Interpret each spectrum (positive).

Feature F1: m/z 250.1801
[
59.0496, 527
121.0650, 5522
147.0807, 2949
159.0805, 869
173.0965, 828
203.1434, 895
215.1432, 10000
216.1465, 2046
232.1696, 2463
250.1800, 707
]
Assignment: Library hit: N,N-Didesmethylvenlafaxine; C15H23NO2; [M+H]+; COc1ccc(C(CN)C2(O)CCCCC2)cc1. Retention 175 s.
Peak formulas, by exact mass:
- m/z 250.1800 precursor
- m/z 232.1696 C15H22NO+
- m/z 215.1432 C15H19O+
- m/z 203.1434 C14H19O+
- m/z 173.0965 C12H13O+
- m/z 147.0807 C10H11O+
- m/z 121.0650 C8H9O+

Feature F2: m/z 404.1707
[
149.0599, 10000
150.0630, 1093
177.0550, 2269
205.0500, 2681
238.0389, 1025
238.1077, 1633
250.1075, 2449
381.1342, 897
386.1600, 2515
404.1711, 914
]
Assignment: The ion is C21H26NO7+. Retention 175 s.
Peak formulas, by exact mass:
- m/z 404.1711 precursor
- m/z 386.1600 C21H24NO6+
- m/z 250.1075 C13H16NO4+
- m/z 238.1077 C12H16NO4+
- m/z 205.0500 C11H9O4+
- m/z 177.0550 C10H9O3+
- m/z 149.0599 C9H9O2+

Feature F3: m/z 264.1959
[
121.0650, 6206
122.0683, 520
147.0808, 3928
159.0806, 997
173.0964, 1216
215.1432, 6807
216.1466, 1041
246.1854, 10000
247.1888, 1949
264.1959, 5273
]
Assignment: C16H25NO2, seen as [M+H]+. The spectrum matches N-Desmethylvenlafaxine, CNCC(c1ccc(OC)cc1)C1(O)CCCCC1 (MSI level 2). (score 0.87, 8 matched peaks). Retention 178 s.
Peak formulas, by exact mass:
- m/z 264.1959 precursor
- m/z 246.1854 C16H24NO+
- m/z 215.1432 C15H19O+
- m/z 147.0808 C10H11O+
- m/z 121.0650 C8H9O+

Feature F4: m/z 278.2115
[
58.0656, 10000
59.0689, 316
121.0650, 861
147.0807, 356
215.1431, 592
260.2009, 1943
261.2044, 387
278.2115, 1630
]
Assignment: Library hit: Venlafaxine; C17H27NO2; [M+H]+; COc1ccc(C(CN(C)C)C2(O)CCCCC2)cc1. The isomer Zenidolol (Cc1ccc(OCC(O)C(C)NC(C)C)c2c1CCC2) fits about as well. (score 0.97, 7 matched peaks). Retention 181 s.
Peak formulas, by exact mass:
- m/z 278.2115 precursor
- m/z 260.2009 C17H26NO+
- m/z 215.1431 C15H19O+
- m/z 147.0807 C10H11O+
- m/z 121.0650 C8H9O+
- m/z 58.0656 C3H8N+

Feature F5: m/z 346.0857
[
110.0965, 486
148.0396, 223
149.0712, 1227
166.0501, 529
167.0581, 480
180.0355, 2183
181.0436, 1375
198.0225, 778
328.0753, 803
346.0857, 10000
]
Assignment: Ion C16H16N3O4S+, likely [M+H]+ of C16H15N3O4S; structure open. Class: Benzimidazoles. Retention 182 s.
Ranked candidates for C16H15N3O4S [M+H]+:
- COc1ccc2nc(SCc3[nH]cc(C(=O)O)c(=O)c3C)[nH]c2c1 (in silico), p=12%
- COc1ccc2nc(SCc3[nH]cc(C)c(=O)c3C(=O)O)[nH]c2c1 (in silico), p=5%
- something else, p=83%
Peak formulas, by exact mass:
- m/z 346.0857 precursor
- m/z 328.0753 C16H14N3O3S+
- m/z 198.0225 C8H8NO3S+
- m/z 181.0436 C8H9N2OS+
- m/z 180.0355 C8H8N2OS+•
- m/z 167.0581 C8H9NO3+•
- m/z 166.0501 C8H8NO3+
- m/z 149.0712 C8H9N2O+
- m/z 148.0396 C8H6NO2+

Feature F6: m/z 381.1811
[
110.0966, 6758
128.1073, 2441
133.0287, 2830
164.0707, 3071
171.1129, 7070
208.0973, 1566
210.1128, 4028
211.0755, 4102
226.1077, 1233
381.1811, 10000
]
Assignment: Ion C22H25N2O4+, likely [M+H]+ of C22H24N2O4; structure open. Retention 188 s.
Ranked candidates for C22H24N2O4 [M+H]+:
- O=C(NC(c1ccccc1)c1ccccc1C(=O)O)OC1CN2CCC1CC2 (in silico), p=13%
- O=C(NC(c1ccccc1)c1cccc(C(=O)O)c1)OC1CN2CCC1CC2, p=6%
- O=C(NC(C(=O)O)(c1ccccc1)c1ccccc1)OC1CN2CCC1CC2 (in silico), p=5%
- something else, p=76%
Peak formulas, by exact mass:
- m/z 381.1811 precursor
- m/z 226.1077 C11H16NO4+
- m/z 211.0755 C14H11O2+
- m/z 210.1128 C11H16NO3+
- m/z 208.0973 C11H14NO3+
- m/z 171.1129 C8H15N2O2+
- m/z 164.0707 C9H10NO2+
- m/z 133.0287 C8H5O2+
- m/z 128.1073 C7H14NO+
- m/z 110.0966 C7H12N+

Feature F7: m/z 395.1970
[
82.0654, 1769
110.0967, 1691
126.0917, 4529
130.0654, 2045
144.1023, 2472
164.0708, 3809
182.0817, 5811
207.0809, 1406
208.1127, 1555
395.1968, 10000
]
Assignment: Ion C23H27N2O4+, likely [M+H]+ of C23H26N2O4; structure open. Retention 189 s.
Ranked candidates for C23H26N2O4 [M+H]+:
- O=C(OC1C[N+]2([O-])CCC1CC2)N1CC(O)c2ccccc2C1c1ccccc1, p=22%
- something else, p=78%
Peak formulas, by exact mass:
- m/z 395.1968 precursor
- m/z 208.1127 C15H14N+
- m/z 207.0809 C15H11O+
- m/z 182.0817 C9H12NO3+
- m/z 164.0708 C9H10NO2+
- m/z 144.1023 C7H14NO2+
- m/z 130.0654 C9H8N+
- m/z 126.0917 C7H12NO+
- m/z 110.0967 C7H12N+
- m/z 82.0654 C5H8N+

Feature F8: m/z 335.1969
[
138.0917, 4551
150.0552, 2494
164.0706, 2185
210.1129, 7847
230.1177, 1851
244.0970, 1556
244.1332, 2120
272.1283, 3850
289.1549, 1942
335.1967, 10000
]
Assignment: Ion C18H27N2O4+, likely [M+H]+ of C18H26N2O4; structure open. Retention 191 s.
Peak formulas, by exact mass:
- m/z 335.1967 precursor
- m/z 289.1549 C16H21N2O3+
- m/z 272.1283 C16H18NO3+
- m/z 244.1332 C15H18NO2+
- m/z 230.1177 C14H16NO2+
- m/z 210.1129 C11H16NO3+
- m/z 164.0706 C9H10NO2+
- m/z 150.0552 C8H8NO2+
- m/z 138.0917 C8H12NO+
